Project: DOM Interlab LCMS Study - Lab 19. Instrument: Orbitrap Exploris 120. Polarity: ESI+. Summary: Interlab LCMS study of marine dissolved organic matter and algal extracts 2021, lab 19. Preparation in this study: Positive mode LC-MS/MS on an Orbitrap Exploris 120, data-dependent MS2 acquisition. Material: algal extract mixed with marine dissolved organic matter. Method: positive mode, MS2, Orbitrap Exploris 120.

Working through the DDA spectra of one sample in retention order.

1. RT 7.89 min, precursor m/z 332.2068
95.0491|50 (C6H7O+); 111.0440|46 (C6H7O2+); 167.0703|98 (C9H11O3+ (C7H19NO3 lost)); 191.1067|216; 202.0777|81; 205.1223|116 (C13H17O2+ (C3H13NO4 lost)); 209.1172|92; 223.1329|319 (C13H19O3+ (C3H11NO3 lost)); 233.1172|356 (C14H17O3+ (C2H13NO3 lost)); 251.1278|253 (C14H19O4+ (C2H11NO2 lost)); 265.1434|1000 (C15H21O4+ (CH9NO2 lost)); 272.1476|64; 283.1539|49 (C15H23O5+ (CH7NO lost)); 297.1698|67 (C16H25O5+ (H2O + NH3 lost)); 300.1425|83
What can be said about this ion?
Ion C16H30NO6+, likely [M+NH4]+ of C16H26O6; structure open.

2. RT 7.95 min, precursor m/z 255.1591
57.0699|106 (C4H9+ (C10H14O4 lost)); 81.0699|43 (C6H9+ (C8H14O4 lost)); 83.0856|41 (C6H11+ (C8H12O4 lost)); 95.0855|78 (C7H11+ (C7H12O4 lost)); 97.0648|50 (C6H9O+ (C8H14O3 lost)); 107.0854|55 (C8H11+ (C6H12O4 lost)); 109.0648|43 (C7H9O+ (C7H14O3 lost)); 109.1011|169 (C8H13+ (C6H10O4 lost)); 111.0440|55 (C6H7O2+ (C8H16O2 lost)); 111.0804|53 (C7H11O+ (C7H12O3 lost)); 121.1011|59; 123.0804|76; 125.0960|52 (C8H13O+ (C6H10O3 lost)); 133.1012|42 (C10H13+ (C4H10O4 lost)); 135.0804|58 (C9H11O+ (C5H12O3 lost)); 135.1168|47 (C10H15+ (C4H8O4 lost)); 137.0961|102; 139.0753|209 (C8H11O2+ (C6H12O2 lost)); 149.1325|101 (C11H17+ (C3H6O4 lost)); 151.1481|101 (C11H19+ (C3H4O4 lost)); 153.0910|46 (C9H13O2+ (C5H10O2 lost)); 167.1430|84 (C11H19O+ (C3H4O3 lost)); 177.1274|54 (C12H17O+ (C2H6O3 lost)); 191.1431|66 (C13H19O+ (CH2O2 + H2O lost)); 193.1587|48 (C13H21O+ (CH2O3 lost)); 195.1379|1000 (C12H19O2+ (C2H4O2 lost)); 202.0777|153; 237.1485|49 (C14H21O3+ (H2O lost)); 255.1591|137 (C14H23O4+ precursor)
Annotation?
Ion formula C14H23O4+; adduct and structure open.

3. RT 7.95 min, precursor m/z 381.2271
69.0699|142 (C5H9+); 81.0699|125 (C6H9+); 93.0699|133 (C7H9+); 95.0855|162 (C7H11+); 97.0648|228 (C6H9O+); 99.0440|116 (C5H7O2+); 99.0804|132 (C6H11O+); 107.0855|189 (C8H11+); 109.0648|150 (C7H9O+); 109.1012|205 (C8H13+); 113.0596|100 (C6H9O2+); 119.0855|155 (C9H11+); 121.1011|118; 123.0804|261; 129.0910|190 (C7H13O2+); 133.1012|107 (C10H13+); 137.0960|148; 159.1168|131 (C12H15+); 161.0963|115 (C11H13O+); 173.1325|125 (C13H17+); 175.1118|111 (C12H15O+); 179.1070|123 (C11H15O2+); 193.0834|110; 202.0777|545; 209.0784|100; 239.1794|100 (C18H23+ (C3H10O6 lost)); 257.1901|127 (C18H25O+ (C3H8O5 lost)); 267.1746|102 (C19H23O+ (C2H10O5 lost)); 285.1850|309 (C19H25O2+ (C2H8O4 lost)); 303.1955|259 (C19H27O3+ (C2H6O3 lost)); 317.2112|533 (C20H29O3+ (CH2O2 + H2O lost)); 333.2061|223 (C20H29O4+ (CH4O2 lost)); 335.2218|771 (C20H31O4+ (CH2O2 lost)); 345.2064|97 (C21H29O4+ (2 H2O lost)); 363.2167|1000 (C21H31O5+ (H2O lost)); 381.2251|703 (C21H33O6+ precursor)
Annotation?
Ion formula C21H33O6+; adduct and structure open.

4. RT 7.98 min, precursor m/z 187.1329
43.0178|243 (C2H3O+ (C8H16O2 lost)); 55.0542|52 (C4H7+ (C6H12O3 lost)); 59.0491|133 (C3H7O+ (C7H12O2 lost)); 67.0542|144 (C5H7+ (C5H12O3 lost)); 71.0491|89 (C4H7O+ (C6H12O2 lost)); 81.0699|532 (C6H9+ (C4H10O3 lost)); 83.0855|256 (C6H11+ (C4H8O3 lost)); 88.0215|77; 91.0542|56 (C7H7+ (C3H12O3 lost)); 93.0699|228 (C7H9+ (C3H10O3 lost)); 95.0491|51 (C6H7O+ (C4H12O2 lost)); 95.0855|124 (C7H11+ (C3H8O3 lost)); 105.0699|78 (C8H9+ (C2H10O3 lost)); 107.0855|77 (C8H11+ (C2H8O3 lost)); 109.0648|157 (C7H9O+ (C3H10O2 lost)); 109.1011|120 (C8H13+ (C2H6O3 lost)); 111.0441|71; 111.0804|83 (C7H11O+ (C3H8O2 lost)); 117.0697|53 (C9H9+ (CH10O3 lost)); 119.9751|101; 123.0802|50; 123.1168|1000 (C9H15+ (CH2O2 + H2O lost)); 127.0753|106 (C7H11O2+ (C3H8O lost)); 131.0853|147; 133.1012|366 (C10H13+ (3 H2O lost)); 141.1273|105 (C9H17O+ (CH2O2 lost)); 145.1012|410; 151.1117|134 (C10H15O+ (2 H2O lost)); 155.0703|63; 159.0804|110; 159.1168|409; 169.1010|87; 169.1223|122 (C10H17O2+ (H2O lost)); 172.0882|128; 172.1247|81; 187.1329|480 (C10H19O3+ precursor)
Annotation?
Ion formula C10H19O3+; adduct and structure open. Possibly formed in the source.

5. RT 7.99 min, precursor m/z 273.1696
67.0542|103 (C5H7+); 79.0542|60 (C6H7+ (C8H18O5 lost)); 81.0699|80 (C6H9+ (C8H16O5 lost)); 85.0648|144 (C5H9O+ (C9H16O4 lost)); 97.0648|41 (C6H9O+ (C8H16O4 lost)); 111.0440|303 (C6H7O2+ (C8H18O3 lost)); 119.0854|60 (C9H11+ (C5H14O5 lost)); 121.1011|209; 125.0596|347 (C7H9O2+ (C7H16O3 lost)); 135.1168|239 (C10H15+ (C4H10O5 lost)); 143.0702|71 (C7H11O3+ (C7H14O2 lost)); 145.1011|193 (C11H13+ (C3H12O5 lost)); 163.1117|1000 (C11H15O+ (C3H10O4 lost)); 191.1066|159 (C12H15O2+ (C2H10O3 lost)); 195.1379|446 (C12H19O2+ (C2H6O3 lost)); 202.0777|144; 209.1172|257 (C12H17O3+ (C2H8O2 lost)); 241.1434|86 (C13H21O4+ (CH4O lost))
Identity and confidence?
Ion C14H25O5+, likely [M+H]+ of C14H24O5; structure open.

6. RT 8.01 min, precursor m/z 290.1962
57.0699|115 (C4H9+); 71.0855|95 (C5H11+); 81.0699|94 (C6H9+); 85.0648|556 (C5H9O+); 88.0757|105; 97.0648|78 (C6H9O+ (C8H19NO4 lost)); 99.0804|66 (C6H11O+ (C8H17NO4 lost)); 101.0597|120 (C5H9O2+ (C9H19NO3 lost)); 106.0862|271; 107.0896|164; 108.0905|97; 109.0647|91 (C7H9O+ (C7H19NO4 lost)); 111.0440|319 (C6H7O2+ (C8H21NO3 lost)); 111.0804|63 (C7H11O+ (C7H17NO4 lost)); 113.0597|198 (C6H9O2+ (C8H19NO3 lost)); 115.0753|69 (C6H11O2+ (C8H17NO3 lost)); 121.1012|164; 125.0597|292 (C7H9O2+ (C7H19NO3 lost)); 127.0753|178 (C7H11O2+ (C7H17NO3 lost)); 135.1168|171 (C10H15+ (C4H13NO5 lost)); 139.1117|85 (C9H15O+ (C5H13NO4 lost)); 145.1012|136 (C11H13+ (C3H15NO5 lost)); 153.1274|78 (C10H17O+ (C4H11NO4 lost)); 163.1117|1000 (C11H15O+ (C3H13NO4 lost)); 167.1067|85; 169.0859|434; 181.1223|68 (C11H17O2+ (C3H11NO3 lost)); 185.1172|72 (C10H17O3+ (C4H11NO2 lost)); 191.1067|229 (C12H15O2+ (C2H13NO3 lost)); 195.1380|862 (C12H19O2+ (C2H9NO3 lost)); 202.0777|156; 209.1172|600 (C12H17O3+ (C2H11NO2 lost)); 223.1329|88 (C13H19O3+ (CH9NO2 lost)); 227.1278|139 (C12H19O4+ (C2H9NO lost)); 241.1434|642 (C13H21O4+ (CH7NO lost)); 273.1696|73 (C14H25O5+ (NH3 lost))
Best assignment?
Ion formula C14H28NO5+; adduct and structure open.

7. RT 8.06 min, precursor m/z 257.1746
81.0699|54 (C6H9+ (C8H16O4 lost)); 91.0542|41 (C7H7+ (C7H18O4 lost)); 95.0491|387 (C6H7O+ (C8H18O3 lost)); 97.0648|58 (C6H9O+ (C8H16O3 lost)); 99.0440|101 (C5H7O2+ (C9H18O2 lost)); 109.0647|55 (C7H9O+ (C7H16O3 lost)); 119.0855|40 (C9H11+ (C5H14O4 lost)); 121.1011|40; 147.1168|62 (C11H15+ (C3H10O4 lost)); 149.0960|57; 161.1324|49 (C12H17+ (C2H8O4 lost)); 165.1274|44 (C11H17O+ (C3H8O3 lost)); 171.1168|56 (C13H15+ (CH10O4 lost)); 189.1273|75 (C13H17O+ (CH8O3 lost)); 202.0777|57; 207.1379|674 (C13H19O2+ (CH6O2 lost)); 225.1484|1000 (C13H21O3+ (CH4O lost)); 239.1640|61 (C14H23O3+ (H2O lost))
Identity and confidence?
Ion formula C14H25O4+; adduct and structure open.

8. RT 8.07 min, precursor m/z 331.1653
166.0863|63 (C9H12NO2+ (C9H11NO2 lost)); 202.0777|70; 229.1335|1000 (C14H17N2O+ (C4H6O3 lost)); 255.1492|67 (C16H19N2O+ (C2H4O3 lost)); 257.1285|325 (C15H17N2O2+ (C3H6O2 lost)); 271.1441|337 (C16H19N2O2+ (C2H4O2 lost)); 299.1391|253 (C17H19N2O3+ (CH4O lost)); 303.1704|710 (C17H23N2O3+ (CO lost)); 313.1548|51 (C18H21N2O3+ (H2O lost)); 331.1653|141 (C18H23N2O4+ precursor)
Annotation?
Ion C18H23N2O4+, likely [M+H]+ of C18H22N2O4; structure open.
Structure candidates for C18H22N2O4 [M+H]+, most likely first: 30% CCC1=C(C)C(=O)NC1=Cc1[nH]c(C=O)c(CCC(=O)OC)c1C; 5% CCC1=C(C)C(=Cc2[nH]c(C=O)c(CCC(=O)OC)c2C)NC1=O; 65% something else

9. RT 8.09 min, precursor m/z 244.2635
55.0542|22 (C4H7+ (C11H27NO lost)); 57.0699|177 (C4H9+ (C11H25NO lost)); 62.0601|236 (C2H8NO+ (C13H26 lost)); 67.0542|16 (C5H7+ (C10H27NO lost)); 69.0699|23 (C5H9+ (C10H25NO lost)); 71.0855|161 (C5H11+ (C10H23NO lost)); 81.0699|41 (C6H9+ (C9H25NO lost)); 83.0855|46 (C6H11+ (C9H23NO lost)); 85.0648|16 (C5H9O+ (C10H25N lost)); 85.1012|94 (C6H13+ (C9H21NO lost)); 93.0699|17; 95.0855|37 (C7H11+ (C8H23NO lost)); 97.0647|25; 97.1011|25 (C7H13+ (C8H21NO lost)); 100.1120|66 (C6H14N+ (C9H20O lost)); 107.0855|33; 109.0648|22; 109.1011|16 (C8H13+ (C7H21NO lost)); 111.0804|23; 121.1012|43; 123.0805|24; 135.0804|18; 146.1175|36; 149.0961|25; 163.1481|54; 167.1066|29; 169.0859|29; 180.1746|30; 181.1587|29; 194.1256|26; 198.1852|20; 202.0777|78; 209.1535|36; 212.1645|17; 226.1801|129; 244.2634|1000 (C15H34NO+ precursor)
What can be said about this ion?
Ion C15H34NO+, likely [M+H]+ of C15H33NO; structure open.
Structure candidates for C15H33NO [M+H]+, most likely first: 22% 2-(tridecan-2-ylamino)ethanol, CCCCCCCCCCCC(C)NCCO; 78% something else

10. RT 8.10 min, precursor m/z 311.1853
57.0699|1000 (C4H9+); 69.0699|166 (C5H9+); 81.0699|155 (C6H9+); 83.0855|196 (C6H11+); 93.0699|139 (C7H9+); 95.0855|210 (C7H11+); 97.0647|177 (C6H9O+); 107.0855|172 (C8H11+); 109.0648|199 (C7H9O+); 109.1011|224 (C8H13+); 111.0804|146 (C7H11O+); 121.1011|216; 123.0804|319; 125.0961|162 (C8H13O+ (C9H14O4 lost)); 129.0546|152 (C6H9O3+ (C11H18O2 lost)); 135.0440|207 (C8H7O2+ (C9H20O3 lost)); 137.0960|190; 153.0546|677 (C8H9O3+ (C9H18O2 lost)); 163.0753|215 (C10H11O2+ (C7H16O3 lost)); 163.1118|141 (C11H15O+ (C6H12O4 lost)); 165.0910|305 (C10H13O2+ (C7H14O3 lost)); 169.0495|142 (C8H9O4+ (C9H18O lost)); 191.1067|160 (C12H15O2+ (C5H12O3 lost)); 193.0860|208 (C11H13O3+ (C6H14O2 lost)); 201.1273|232 (C14H17O+ (C3H10O4 lost)); 202.0777|355; 209.1173|148 (C12H17O3+ (C5H10O2 lost)); 211.0966|151 (C11H15O4+ (C6H12O lost)); 219.1015|172; 225.1121|514 (C12H17O4+ (C5H10O lost)); 237.1120|393 (C13H17O4+ (C4H10O lost)); 247.1329|343 (C15H19O3+ (C2H8O2 lost)); 255.1226|465 (C13H19O5+ (C4H8 lost)); 275.1641|228 (C17H23O3+ (2 H2O lost)); 293.1748|264 (C17H25O4+ (H2O lost)); 311.1848|479 (C17H27O5+ precursor)
Best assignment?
Ion formula C17H27O5+; adduct and structure open.

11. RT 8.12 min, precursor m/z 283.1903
69.0699|142 (C5H9+); 81.0699|157 (C6H9+); 83.0855|113 (C6H11+); 93.0699|100 (C7H9+ (C9H18O4 lost)); 95.0855|239 (C7H11+ (C9H16O4 lost)); 97.0648|149 (C6H9O+ (C10H18O3 lost)); 107.0855|115 (C8H11+ (C8H16O4 lost)); 109.0648|131 (C7H9O+ (C9H18O3 lost)); 109.1011|786 (C8H13+ (C8H14O4 lost)); 111.0440|95 (C6H7O2+ (C10H20O2 lost)); 111.0804|269 (C7H11O+ (C9H16O3 lost)); 113.0597|122 (C6H9O2+ (C10H18O2 lost)); 119.0855|97 (C9H11+ (C7H16O4 lost)); 121.1011|154; 123.0804|289; 127.0753|105 (C7H11O2+ (C9H16O2 lost)); 135.1168|86 (C10H15+ (C6H12O4 lost)); 137.0961|660; 139.0754|117 (C8H11O2+ (C8H16O2 lost)); 149.0961|91 (C10H13O+ (C6H14O3 lost)); 151.1118|96 (C10H15O+ (C6H12O3 lost)); 155.1067|335 (C9H15O2+ (C7H12O2 lost)); 159.1168|98; 173.1326|80 (C13H17+ (C3H10O4 lost)); 177.1274|118 (C12H17O+ (C4H10O3 lost)); 202.0777|145; 205.1222|87 (C13H17O2+ (C3H10O2 lost)); 211.1482|94 (C16H19+ (H8O4 lost)); 219.1743|577 (C15H23O+ (CH2O2 + H2O lost)); 229.1587|262 (C16H21O+ (3 H2O lost)); 233.1172|101; 237.1849|488 (C15H25O2+ (CH2O2 lost)); 247.1692|1000 (C16H23O2+ (2 H2O lost)); 251.1641|87 (C15H23O3+ (CH4O lost)); 265.1798|621 (C16H25O3+ (H2O lost)); 283.1902|143 (C16H27O4+ precursor)
Identity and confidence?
Ion formula C16H27O4+; adduct and structure open.

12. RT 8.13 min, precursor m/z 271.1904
67.0543|141 (C5H7+); 69.0699|119 (C5H9+); 81.0699|319 (C6H9+ (C9H18O4 lost)); 83.0855|248 (C6H11+ (C9H16O4 lost)); 85.0648|87 (C5H9O+ (C10H18O3 lost)); 93.0699|200 (C7H9+ (C8H18O4 lost)); 95.0855|387 (C7H11+ (C8H16O4 lost)); 97.0648|311 (C6H9O+ (C9H18O3 lost)); 101.0597|88 (C5H9O2+ (C10H18O2 lost)); 105.0699|86 (C8H9+ (C7H18O4 lost)); 107.0855|172 (C8H11+ (C7H16O4 lost)); 109.0648|100 (C7H9O+ (C8H18O3 lost)); 109.1011|378 (C8H13+ (C7H14O4 lost)); 111.0804|349 (C7H11O+ (C8H16O3 lost)); 113.0597|146 (C6H9O2+ (C9H18O2 lost)); 119.0855|192 (C9H11+ (C6H16O4 lost)); 121.1011|155; 123.0805|122; 133.1012|164 (C10H13+ (C5H14O4 lost)); 135.1168|232 (C10H15+ (C5H12O4 lost)); 137.0961|104; 147.1168|130 (C11H15+ (C4H12O4 lost)); 149.1325|169 (C11H17+ (C4H10O4 lost)); 161.1325|100 (C12H17+ (C3H10O4 lost)); 175.1481|1000 (C13H19+ (C2H8O4 lost)); 179.1431|125 (C12H19O+ (C3H8O3 lost)); 189.1121|83 (C9H17O4+ (C6H10 lost)); 189.1638|92 (C14H21+ (CH6O4 lost)); 193.1587|226 (C13H21O+ (C2H6O3 lost)); 202.0777|290; 221.1535|131 (C14H21O2+ (CH6O2 lost)); 235.1692|154 (C15H23O2+ (2 H2O lost)); 239.1643|85 (C14H23O3+ (CH4O lost)); 253.1798|93 (C15H25O3+ (H2O lost)); 254.2116|123; 271.1884|143 (C15H27O4+ precursor)
Identity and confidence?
Ion C15H27O4+, likely [M+H]+ of C15H26O4; structure open.

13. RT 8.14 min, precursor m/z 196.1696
58.0651|75 (C3H8N+ (C9H14O lost)); 95.0855|43 (C7H11+ (C5H11NO lost)); 121.1011|114; 122.1045|32; 137.0961|38; 138.0995|40; 138.1277|599 (C9H16N+ (C3H6O lost)); 172.9895|78; 191.0001|26; 196.1696|1000 (C12H22NO+ precursor)
What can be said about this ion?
Ion formula C12H22NO+; adduct and structure open.

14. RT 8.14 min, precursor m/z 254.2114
55.0542|58 (C4H7+ (C11H21NO2 lost)); 57.0699|107 (C4H9+ (C11H19NO2 lost)); 67.0543|125 (C5H7+ (C10H21NO2 lost)); 69.0699|210 (C5H9+ (C10H19NO2 lost)); 71.0855|90 (C5H11+ (C10H17NO2 lost)); 81.0699|184 (C6H9+ (C9H19NO2 lost)); 83.0855|176 (C6H11+ (C9H17NO2 lost)); 85.1012|56 (C6H13+ (C9H15NO2 lost)); 93.0699|96 (C7H9+ (C8H19NO2 lost)); 95.0855|366 (C7H11+ (C8H17NO2 lost)); 97.0648|48 (C6H9O+ (C9H19NO lost)); 97.1012|126 (C7H13+ (C8H15NO2 lost)); 107.0855|96 (C8H11+ (C7H17NO2 lost)); 109.1012|300 (C8H13+ (C7H15NO2 lost)); 110.0964|57 (C7H12N+ (C8H16O2 lost)); 111.0804|57 (C7H11O+ (C8H17NO lost)); 111.1168|71 (C8H15+ (C7H13NO2 lost)); 114.0913|67 (C6H12NO+ (C9H16O lost)); 121.1011|195; 123.1168|63 (C9H15+ (C6H13NO2 lost)); 124.1121|82 (C8H14N+ (C7H14O2 lost)); 135.1168|169 (C10H15+ (C5H13NO2 lost)); 138.1277|133 (C9H16N+ (C6H12O2 lost)); 149.1324|65 (C11H17+ (C4H11NO2 lost)); 152.1434|182 (C10H18N+ (C5H10O2 lost)); 154.1226|62 (C9H16NO+ (C6H12O lost)); 166.1590|108 (C11H20N+ (C4H8O2 lost)); 191.1794|159 (C14H23+ (CH5NO2 lost)); 198.0808|213; 202.0777|252; 208.2060|365 (C14H26N+ (CH2O2 lost)); 209.1900|105 (C14H25O+ (CH3NO lost)); 218.1903|72 (C15H24N+ (2 H2O lost)); 226.2165|129 (C14H28NO+ (CO lost)); 236.2010|73 (C15H26NO+ (H2O lost)); 254.2115|1000 (C15H28NO2+ precursor)
What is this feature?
Ion formula C15H28NO2+; adduct and structure open.

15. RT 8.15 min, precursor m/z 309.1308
59.0492|42 (C3H7O+); 69.0699|23 (C5H9+); 81.0699|33 (C6H9+); 83.0855|21 (C6H11+); 93.0699|29 (C7H9+); 95.0491|18 (C6H7O+); 95.0855|42 (C7H11+); 97.0647|22 (C6H9O+); 99.0440|17 (C5H7O2+); 107.0855|33 (C8H11+); 109.0647|36 (C7H9O+); 109.1012|43 (C8H13+); 111.0440|24 (C6H7O2+ (C8H15NaO4 lost)); 111.0804|22 (C7H11O+ (C7H11NaO5 lost)); 113.0597|19 (C6H9O2+ (C8H13NaO4 lost)); 119.0855|31 (C9H11+ (C5H11NaO6 lost)); 121.1011|40; 123.0804|102; 123.1168|20 (C9H15+ (C5H7NaO6 lost)); 125.0960|22 (C8H13O+ (C6H9NaO5 lost)); 133.1012|25 (C10H13+ (C4H9NaO6 lost)); 135.1167|18 (C10H15+ (C4H7NaO6 lost)); 137.0961|28; 147.1168|19 (C11H15+ (C3H7NaO6 lost)); 149.0962|19 (C10H13O+ (C4H9NaO5 lost)); 151.0753|18 (C9H11O2+ (C5H11NaO4 lost)); 159.1169|18 (C12H15+ (C2H7NaO6 lost)); 163.1118|19 (C11H15O+ (C3H7NaO5 lost)); 165.0910|17 (C10H13O2+ (C4H9NaO4 lost)); 175.1118|17 (C12H15O+ (C2H7NaO5 lost)); 202.0777|64; 231.1380|22; 249.1484|19; 291.1594|22; 291.1957|51; 309.1310|1000 (C14H22NaO6+ precursor)
What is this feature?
Ion formula C14H22NaO6+; adduct and structure open. This ion alone may not settle the call.

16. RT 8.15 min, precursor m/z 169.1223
43.0178|59 (C2H3O+ (C8H14O lost)); 57.0335|361 (C3H5O+ (C7H12O lost)); 67.0542|274 (C5H7+ (C5H10O2 lost)); 81.0699|782 (C6H9+ (C4H8O2 lost)); 95.0855|63 (C7H11+ (C3H6O2 lost)); 109.0648|325 (C7H9O+ (C3H8O lost)); 111.0440|61 (C6H7O2+ (C4H10 lost)); 123.0804|150; 123.1168|1000 (C9H15+ (CH2O2 lost)); 133.1012|43 (C10H13+ (2 H2O lost)); 151.1117|91 (C10H15O+ (H2O lost)); 169.1223|227 (C10H17O2+ precursor)
What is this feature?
Ion C10H17O2+, likely [M+H]+ of C10H16O2; structure open.
Structure candidates for C10H16O2 [M+H]+, most likely first: 10% Chrysanthemic acid, CC(C)=CC1C(C(=O)O)C1(C)C; 7% CC1COC(=O)C2C(C)CCC12; 83% something else

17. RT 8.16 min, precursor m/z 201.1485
57.0335|325 (C3H5O+ (C8H16O2 lost)); 67.0542|126 (C5H7+ (C6H14O3 lost)); 81.0699|372 (C6H9+ (C5H12O3 lost)); 123.1168|1000 (C9H15+ (C2H6O3 lost)); 133.1012|53 (C10H13+ (CH8O3 lost)); 151.1118|83 (C10H15O+ (CH6O2 lost)); 169.1223|73 (C10H17O2+ (CH4O lost)); 187.1329|123 (C10H19O3+ (CH2 lost))
What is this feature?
Ion C11H21O3+, likely [M+H]+ of C11H20O3; structure open.

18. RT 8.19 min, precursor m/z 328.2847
109.1011|49 (C8H13+); 142.1590|211 (C9H20N+ (C10H18O3 lost)); 154.1226|248 (C9H16NO+ (C10H22O2 lost)); 186.1488|1000 (C10H20NO2+ (C9H18O lost)); 328.2847|51 (C19H38NO3+ precursor)
Best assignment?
Ion formula probably C19H38NO3+.
